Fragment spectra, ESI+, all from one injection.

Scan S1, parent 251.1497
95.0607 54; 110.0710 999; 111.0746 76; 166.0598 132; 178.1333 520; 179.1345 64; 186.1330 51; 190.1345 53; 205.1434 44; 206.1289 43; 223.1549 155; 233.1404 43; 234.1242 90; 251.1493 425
The ion is C12H19N4O2+. Class: Carboxylic acids and derivatives. RT 144 s.
Peak assignments: m/z 95.0607 C5H7N2+; m/z 110.0710 C5H8N3+; m/z 166.0598 C7H8N3O2+ (loss of C5H11N); m/z 178.1333 C10H16N3+ (loss of C2H3NO2); m/z 205.1434 C11H17N4+ (loss of CH2O2); m/z 206.1289 C11H16N3O+ (loss of CH3NO); m/z 223.1549 C11H19N4O+ (loss of CO); m/z 233.1404 C12H17N4O+ (loss of H2O); m/z 234.1242 C12H16N3O2+ (loss of NH3); m/z 251.1493 C12H19N4O2+ precursor

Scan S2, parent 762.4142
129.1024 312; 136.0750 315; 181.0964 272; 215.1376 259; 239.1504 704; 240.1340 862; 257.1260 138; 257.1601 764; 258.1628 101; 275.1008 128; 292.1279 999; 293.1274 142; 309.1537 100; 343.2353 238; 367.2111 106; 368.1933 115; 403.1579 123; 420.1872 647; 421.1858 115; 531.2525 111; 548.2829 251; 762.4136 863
C35H56N9O10+; most likely C35H55N9O10 as [M+H]+. No structure assigned. Class: Polypeptides. RT 146 s.
Peak assignments: m/z 129.1024 C6H13N2O+; m/z 136.0750 C8H10NO+; m/z 181.0964 C9H13N2O2+; m/z 215.1376 C10H19N2O3+; m/z 239.1504 C11H19N4O2+; m/z 240.1340 C11H18N3O3+; m/z 257.1601 C11H21N4O3+; m/z 293.1274 C18H17N2O2+; m/z 762.4136 C35H56N9O10+ precursor
Possible structures for C35H55N9O10 [M+H]+ (probability): CC(C)C(NC(=O)C1CCCN1C(=O)C(CCCCN)NC(=O)C(CCC(N)=O)NC(=O)C(CCC(N)=O)NC(=O)C(N)Cc1ccc(O)cc1)C(=O)O (in silico), p=21%; something else, p=79%

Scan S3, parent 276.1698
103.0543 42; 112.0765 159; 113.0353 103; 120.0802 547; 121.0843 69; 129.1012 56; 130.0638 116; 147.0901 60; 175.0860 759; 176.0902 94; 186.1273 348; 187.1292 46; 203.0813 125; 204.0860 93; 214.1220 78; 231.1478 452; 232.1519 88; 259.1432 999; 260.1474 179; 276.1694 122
The ion is C15H22N3O2+. Class: Carboxylic acids and derivatives. RT 155 s.
Peak assignments: m/z 103.0543 C8H7+; m/z 129.1012 C6H13N2O+; m/z 130.0638 C9H8N+; m/z 175.0860 C10H11N2O+; m/z 186.1273 C13H16N+ (loss of C2H6N2O2); m/z 203.0813 C11H11N2O2+ (loss of C4H11N); m/z 214.1220 C14H16NO+ (loss of CH6N2O); m/z 231.1478 C14H19N2O+ (loss of CH3NO); m/z 259.1432 C15H19N2O2+ (loss of NH3); m/z 276.1694 C15H22N3O2+ precursor
Possible structures for C15H21N3O2 [M+H]+ (probability): 3-(4-aminobutyl)-6-benzylpiperazine-2,5-dione, NCCCCC1NC(=O)C(Cc2ccccc2)NC1=O, p=18%; CC(C)(N)CC1NC(=O)C(Cc2ccccc2)NC1=O (in silico), p=3%; something else, p=79%

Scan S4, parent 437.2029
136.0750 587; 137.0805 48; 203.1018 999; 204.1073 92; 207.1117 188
C20H29N4O7+; most likely C20H28N4O7 as [M+H]+. No structure assigned. Class: Polypeptides. RT 156 s.
Peak assignments: m/z 136.0750 C8H10NO+; m/z 203.1018 C8H15N2O4+; m/z 207.1117 C11H15N2O2+
Possible structures for C20H28N4O7 [M+H]+ (probability): CC(N)C(=O)NC(Cc1ccc(O)cc1)C(=O)N1CCCC1C(=O)NC(CO)C(=O)O (in silico), p=21%; something else, p=79%

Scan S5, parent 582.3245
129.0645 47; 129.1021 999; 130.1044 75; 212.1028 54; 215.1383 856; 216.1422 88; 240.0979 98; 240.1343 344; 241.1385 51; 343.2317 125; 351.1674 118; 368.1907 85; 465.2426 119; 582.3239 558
C26H44N7O8+; most likely C26H43N7O8 as [M+H]+. No structure assigned. Class: Polypeptides. RT 178 s.
Peak assignments: m/z 129.0645 C5H9N2O2+; m/z 129.1021 C6H13N2O+; m/z 212.1028 C9H14N3O3+; m/z 215.1383 C10H19N2O3+; m/z 240.1343 C11H18N3O3+; m/z 343.2317 C16H31N4O4+; m/z 351.1674 C18H25NO6+•; m/z 368.1907 C16H26N5O5+; m/z 465.2426 C21H33N6O6+; m/z 582.3239 C26H44N7O8+ precursor

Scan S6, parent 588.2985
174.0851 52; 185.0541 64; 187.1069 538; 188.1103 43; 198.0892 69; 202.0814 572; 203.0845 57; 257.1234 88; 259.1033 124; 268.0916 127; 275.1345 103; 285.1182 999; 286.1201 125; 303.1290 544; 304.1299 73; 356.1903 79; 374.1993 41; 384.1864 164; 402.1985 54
C24H42N7O10+; most likely C24H41N7O10 as [M+H]+. No structure assigned. Class: Carboxylic acids and derivatives. RT 189 s.
Peak assignments: m/z 187.1069 C8H15N2O3+; m/z 202.0814 C7H12N3O4+; m/z 259.1033 C9H15N4O5+; m/z 275.1345 C10H19N4O5+

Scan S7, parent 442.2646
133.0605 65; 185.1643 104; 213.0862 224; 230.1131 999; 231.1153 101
C20H36N5O6+; most likely C20H35N5O6 as [M+H]+. No structure assigned. RT 195 s.
Peak assignments: m/z 133.0605 C4H9N2O3+; m/z 185.1643 C10H21N2O+; m/z 213.0862 C9H13N2O4+; m/z 230.1131 C9H16N3O4+
Possible structures for C20H35N5O6 [M+H]+ (probability): CCC(C)C(N)C(=O)NC(C(=O)N1CCCC1C(=O)NC(CC(N)=O)C(=O)O)C(C)C (in silico), p=10%; CC(C)CC(N)C(=O)NC(C(=O)N1CCCC1C(=O)NC(CC(N)=O)C(=O)O)C(C)C (in silico), p=7%; something else, p=83%

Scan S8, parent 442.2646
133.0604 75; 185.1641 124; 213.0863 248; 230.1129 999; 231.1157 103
C20H36N5O6+; most likely C20H35N5O6 as [M+H]+. No structure assigned. RT 197 s.
Peak assignments: m/z 133.0604 C4H9N2O3+; m/z 185.1641 C10H21N2O+; m/z 213.0863 C9H13N2O4+; m/z 230.1129 C9H16N3O4+
Possible structures for C20H35N5O6 [M+H]+ (probability): CCC(C)C(N)C(=O)NC(C(=O)N1CCCC1C(=O)NC(CC(N)=O)C(=O)O)C(C)C (in silico), p=10%; CC(C)CC(N)C(=O)NC(C(=O)N1CCCC1C(=O)NC(CC(N)=O)C(=O)O)C(C)C (in silico), p=7%; something else, p=83%

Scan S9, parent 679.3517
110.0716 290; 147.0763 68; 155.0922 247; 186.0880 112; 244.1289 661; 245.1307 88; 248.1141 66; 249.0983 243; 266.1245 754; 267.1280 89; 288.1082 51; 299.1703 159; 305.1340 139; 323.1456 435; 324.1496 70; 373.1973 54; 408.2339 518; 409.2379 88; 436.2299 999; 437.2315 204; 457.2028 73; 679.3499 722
C29H47N10O9+; most likely C29H46N10O9 as [M+H]+. No structure assigned. Class: Polypeptides. RT 202 s.
Peak assignments: m/z 110.0716 C5H8N3+; m/z 147.0763 C5H11N2O3+; m/z 155.0922 C6H11N4O+; m/z 248.1141 C11H14N5O2+; m/z 249.0983 C11H13N4O3+; m/z 266.1245 C11H16N5O3+; m/z 679.3499 C29H47N10O9+ precursor
Possible structures for C29H46N10O9 [M+H]+ (probability): CC(C)CC(NC(=O)CNC(=O)C(CCC(N)=O)NC(=O)C(N)Cc1cnc[nH]1)C(=O)N1CCCC1C(=O)NC(CCC(N)=O)C(=O)O, p=46%; CCC(C)C(NC(=O)CNC(=O)C(CCC(N)=O)NC(=O)C(N)Cc1cnc[nH]1)C(=O)N1CCCC1C(=O)NC(CCC(N)=O)C(=O)O (in silico), p=5%; something else, p=49%

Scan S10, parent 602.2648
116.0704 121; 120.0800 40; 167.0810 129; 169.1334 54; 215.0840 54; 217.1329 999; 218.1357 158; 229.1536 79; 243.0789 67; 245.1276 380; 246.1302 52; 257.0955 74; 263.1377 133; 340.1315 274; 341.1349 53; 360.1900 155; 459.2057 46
C29H40N5O7S+; most likely C29H39N5O7S as [M+H]+. No structure assigned. RT 338 s.
Peak assignments: m/z 116.0704 C5H10NO2+; m/z 167.0810 C8H11N2O2+; m/z 169.1334 C9H17N2O+; m/z 217.1329 C13H17N2O+; m/z 229.1536 C11H21N2O3+; m/z 245.1276 C14H17N2O2+; m/z 263.1377 C14H19N2O3+; m/z 340.1315 C15H22N3O4S+
Possible structures for C29H39N5O7S [M+H]+ (probability): CSCCC(NC(=O)C1CCC(=O)N1)C(=O)N1CCCC1C(=O)NC(Cc1ccccc1)C(=O)N1CCCC1C(=O)O (in silico), p=22%; something else, p=78%

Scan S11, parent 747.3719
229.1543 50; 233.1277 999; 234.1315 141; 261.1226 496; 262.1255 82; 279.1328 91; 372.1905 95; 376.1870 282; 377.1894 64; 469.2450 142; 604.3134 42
C39H51N6O9+; most likely C39H50N6O9 as [M+H]+. No structure assigned. Class: Polypeptides. RT 354 s.
Peak assignments: m/z 229.1543 C11H21N2O3+; m/z 233.1277 C13H17N2O2+; m/z 261.1226 C14H17N2O3+; m/z 372.1905 C20H26N3O4+

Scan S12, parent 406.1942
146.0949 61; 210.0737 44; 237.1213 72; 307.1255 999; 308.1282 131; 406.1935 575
C18H29N3NaO6+; most likely C18H29N3O6 as [M+Na]+. No structure assigned. RT 384 s.
Peak assignments: m/z 146.0949 C10H12N+; m/z 210.0737 C8H13NNaO4+; m/z 307.1255 C13H20N2NaO5+ (loss of C5H9NO); m/z 406.1935 C18H29N3NaO6+ precursor

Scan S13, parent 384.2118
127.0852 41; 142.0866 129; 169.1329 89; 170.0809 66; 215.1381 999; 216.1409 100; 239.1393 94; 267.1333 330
C18H30N3O6+; most likely C18H29N3O6 as [M+H]+. No structure assigned. RT 385 s.
Peak assignments: m/z 127.0852 C6H11N2O+; m/z 142.0866 C7H12NO2+; m/z 169.1329 C9H17N2O+; m/z 170.0809 C8H12NO3+; m/z 215.1381 C10H19N2O3+; m/z 239.1393 C12H19N2O3+; m/z 267.1333 C13H19N2O4+

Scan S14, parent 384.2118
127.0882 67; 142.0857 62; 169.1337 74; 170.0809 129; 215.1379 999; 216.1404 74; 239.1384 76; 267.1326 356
C18H30N3O6+; most likely C18H29N3O6 as [M+H]+. No structure assigned. RT 386 s.
Peak assignments: m/z 142.0857 C7H12NO2+; m/z 169.1337 C9H17N2O+; m/z 170.0809 C8H12NO3+; m/z 215.1379 C10H19N2O3+; m/z 239.1384 C12H19N2O3+; m/z 267.1326 C13H19N2O4+

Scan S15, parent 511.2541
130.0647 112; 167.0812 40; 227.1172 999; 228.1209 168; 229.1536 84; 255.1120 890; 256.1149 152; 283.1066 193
C27H35N4O6+; most likely C27H34N4O6 as [M+H]+. No structure assigned. RT 388 s.
Peak assignments: m/z 130.0647 C9H8N+; m/z 167.0812 C8H11N2O2+; m/z 227.1172 C14H15N2O+; m/z 229.1536 C11H21N2O3+; m/z 255.1120 C15H15N2O2+; m/z 283.1066 C16H15N2O3+

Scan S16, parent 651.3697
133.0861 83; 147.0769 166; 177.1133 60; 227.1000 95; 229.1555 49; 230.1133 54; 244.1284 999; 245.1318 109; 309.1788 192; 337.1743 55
The ion is C31H51N6O9+. RT 403 s.
Peak assignments: m/z 147.0769 C5H11N2O3+; m/z 230.1133 C9H16N3O4+; m/z 244.1284 C10H18N3O4+; m/z 309.1788 C16H25N2O4+

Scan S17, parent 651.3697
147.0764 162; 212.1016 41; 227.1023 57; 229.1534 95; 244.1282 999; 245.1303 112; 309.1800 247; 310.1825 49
The ion is C31H51N6O9+. RT 409 s.
Peak assignments: m/z 147.0764 C5H11N2O3+; m/z 212.1016 C9H14N3O3+; m/z 229.1534 C11H21N2O3+; m/z 244.1282 C10H18N3O4+

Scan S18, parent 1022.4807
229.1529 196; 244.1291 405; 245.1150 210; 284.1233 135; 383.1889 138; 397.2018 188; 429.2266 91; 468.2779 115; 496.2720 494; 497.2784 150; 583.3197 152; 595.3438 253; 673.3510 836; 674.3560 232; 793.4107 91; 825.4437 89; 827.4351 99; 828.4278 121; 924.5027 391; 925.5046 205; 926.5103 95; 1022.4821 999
No annotation. RT 411 s.

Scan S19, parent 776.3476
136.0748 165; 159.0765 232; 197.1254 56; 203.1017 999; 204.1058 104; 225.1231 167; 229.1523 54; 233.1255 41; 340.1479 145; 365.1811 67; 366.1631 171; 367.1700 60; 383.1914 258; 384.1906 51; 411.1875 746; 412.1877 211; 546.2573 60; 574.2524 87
C35H50N7O13+; most likely C35H49N7O13 as [M+H]+. No structure assigned. RT 414 s.
Peak assignments: m/z 136.0748 C8H10NO+; m/z 159.0765 C6H11N2O3+; m/z 203.1017 C8H15N2O4+; m/z 225.1231 C11H17N2O3+; m/z 340.1479 C15H22N3O6+
Possible structures for C35H49N7O13 [M+H]+ (probability): CC(C)CC(NC(=O)C1CCC(=O)N1)C(=O)NC(CC(=O)O)C(=O)NC(C)C(=O)NC(Cc1ccc(O)cc1)C(=O)N1CCCC1C(=O)NC(CO)C(=O)O (in silico), p=10%; something else, p=90%

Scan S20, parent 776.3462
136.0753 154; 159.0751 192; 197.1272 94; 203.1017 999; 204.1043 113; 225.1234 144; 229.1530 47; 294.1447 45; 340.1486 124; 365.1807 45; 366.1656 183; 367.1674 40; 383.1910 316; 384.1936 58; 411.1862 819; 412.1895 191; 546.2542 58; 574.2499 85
C35H50N7O13+; most likely C35H49N7O13 as [M+H]+. No structure assigned. Class: Polypeptides. RT 416 s.
Peak assignments: m/z 136.0753 C8H10NO+; m/z 159.0751 C6H11N2O3+; m/z 197.1272 C10H17N2O2+; m/z 203.1017 C8H15N2O4+; m/z 225.1234 C11H17N2O3+; m/z 229.1530 C11H21N2O3+
Possible structures for C35H49N7O13 [M+H]+ (probability): CC(C)CC(NC(=O)C1CCC(=O)N1)C(=O)NC(CC(=O)O)C(=O)NC(C)C(=O)NC(Cc1ccc(O)cc1)C(=O)N1CCCC1C(=O)NC(CO)C(=O)O (in silico), p=10%; something else, p=90%

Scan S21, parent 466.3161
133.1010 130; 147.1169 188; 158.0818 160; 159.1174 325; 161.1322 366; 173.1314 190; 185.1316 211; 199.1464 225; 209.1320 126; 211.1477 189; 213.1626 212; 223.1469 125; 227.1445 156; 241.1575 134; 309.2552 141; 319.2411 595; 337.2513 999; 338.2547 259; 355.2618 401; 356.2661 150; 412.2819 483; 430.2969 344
Putatively glycohyocholic acid (C26H43NO6, [M+H]+): C1C(O)CCC2(C)C1C(O)C(O)C1C3CCC(C(C)CCC(=O)NCC(=O)O)C3(C)CCC12. Belongs to Lipids and lipid-like molecules / Steroids and steroid derivatives. RT 424 s.
Peak assignments: m/z 133.1010 C10H13+; m/z 147.1169 C11H15+; m/z 161.1322 C12H17+; m/z 173.1314 C13H17+; m/z 185.1316 C14H17+; m/z 199.1464 C15H19+; m/z 209.1320 C16H17+; m/z 211.1477 C16H19+; m/z 213.1626 C16H21+; m/z 223.1469 C17H19+; m/z 241.1575 C17H21O+; m/z 309.2552 C23H33+; m/z 319.2411 C24H31+; m/z 337.2513 C24H33O+; m/z 355.2618 C24H35O2+; m/z 412.2819 C26H38NO3+ (loss of 3 H2O)

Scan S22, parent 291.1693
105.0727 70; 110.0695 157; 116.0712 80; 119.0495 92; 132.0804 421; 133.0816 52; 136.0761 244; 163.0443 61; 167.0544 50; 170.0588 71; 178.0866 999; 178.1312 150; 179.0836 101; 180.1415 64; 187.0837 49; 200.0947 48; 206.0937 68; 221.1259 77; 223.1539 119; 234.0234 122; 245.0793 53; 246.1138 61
C16H23N2O3+; most likely C16H22N2O3 as [M+H]+. No structure assigned. Class: Carboxylic acids and derivatives. RT 438 s.
Peak assignments: m/z 116.0712 C5H10NO2+; m/z 119.0495 C8H7O+; m/z 132.0804 C9H10N+; m/z 136.0761 C8H10NO+; m/z 178.0866 C10H12NO2+

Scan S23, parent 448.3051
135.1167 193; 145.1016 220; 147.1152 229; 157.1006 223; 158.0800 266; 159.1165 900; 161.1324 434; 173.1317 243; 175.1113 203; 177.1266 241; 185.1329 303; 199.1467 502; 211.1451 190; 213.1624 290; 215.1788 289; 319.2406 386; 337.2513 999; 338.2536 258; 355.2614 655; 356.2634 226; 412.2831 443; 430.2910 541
The ion is C26H42NO5+. Class: Steroids and steroid derivatives. RT 448 s.
Peak assignments: m/z 135.1167 C10H15+; m/z 145.1016 C11H13+; m/z 157.1006 C12H13+; m/z 158.0800 C7H12NO3+; m/z 159.1165 C12H15+; m/z 161.1324 C12H17+; m/z 173.1317 C13H17+; m/z 175.1113 C12H15O+; m/z 177.1266 C12H17O+; m/z 185.1329 C14H17+; m/z 199.1467 C15H19+; m/z 213.1624 C16H21+; m/z 215.1788 C16H23+; m/z 319.2406 C24H31+; m/z 337.2513 C24H33O+; m/z 355.2614 C24H35O2+ (loss of C2H7NO3); m/z 412.2831 C26H38NO3+ (loss of 2 H2O); m/z 430.2910 C26H40NO4+ (loss of H2O)

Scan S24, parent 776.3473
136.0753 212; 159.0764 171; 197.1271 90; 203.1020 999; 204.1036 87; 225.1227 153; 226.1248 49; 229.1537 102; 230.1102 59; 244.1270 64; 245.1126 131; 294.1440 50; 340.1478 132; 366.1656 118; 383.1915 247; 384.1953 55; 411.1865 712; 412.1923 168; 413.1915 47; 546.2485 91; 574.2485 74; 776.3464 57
C35H50N7O13+; most likely C35H49N7O13 as [M+H]+. No structure assigned. Class: Polypeptides. RT 451 s.
Peak assignments: m/z 136.0753 C8H10NO+; m/z 159.0764 C6H11N2O3+; m/z 197.1271 C10H17N2O2+; m/z 225.1227 C11H17N2O3+; m/z 229.1537 C11H21N2O3+; m/z 776.3464 C35H50N7O13+ precursor
Possible structures for C35H49N7O13 [M+H]+ (probability): CC(C)CC(NC(=O)C1CCC(=O)N1)C(=O)NC(CC(=O)O)C(=O)NC(C)C(=O)NC(Cc1ccc(O)cc1)C(=O)N1CCCC1C(=O)NC(CO)C(=O)O (in silico), p=10%; something else, p=90%

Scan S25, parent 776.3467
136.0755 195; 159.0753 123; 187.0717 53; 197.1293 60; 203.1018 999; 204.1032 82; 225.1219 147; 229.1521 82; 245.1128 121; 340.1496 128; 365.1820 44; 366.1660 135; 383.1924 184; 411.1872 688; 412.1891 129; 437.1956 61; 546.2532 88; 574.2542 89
C35H50N7O13+; most likely C35H49N7O13 as [M+H]+. No structure assigned. Class: Polypeptides. RT 452 s.
Peak assignments: m/z 136.0755 C8H10NO+; m/z 159.0753 C6H11N2O3+; m/z 203.1018 C8H15N2O4+; m/z 225.1219 C11H17N2O3+; m/z 365.1820 C17H25N4O5+; m/z 383.1924 C17H27N4O6+; m/z 574.2542 C32H36N3O7+
Possible structures for C35H49N7O13 [M+H]+ (probability): CC(C)CC(NC(=O)C1CCC(=O)N1)C(=O)NC(CC(=O)O)C(=O)NC(C)C(=O)NC(Cc1ccc(O)cc1)C(=O)N1CCCC1C(=O)NC(CO)C(=O)O (in silico), p=10%; something else, p=90%

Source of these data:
Acquired on: maXis
Study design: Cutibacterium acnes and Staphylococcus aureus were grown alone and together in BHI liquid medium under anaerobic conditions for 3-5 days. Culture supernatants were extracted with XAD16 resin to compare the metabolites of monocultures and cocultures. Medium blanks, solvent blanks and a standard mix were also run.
Medium: BHI liquid medium
Run type: medium control
Method: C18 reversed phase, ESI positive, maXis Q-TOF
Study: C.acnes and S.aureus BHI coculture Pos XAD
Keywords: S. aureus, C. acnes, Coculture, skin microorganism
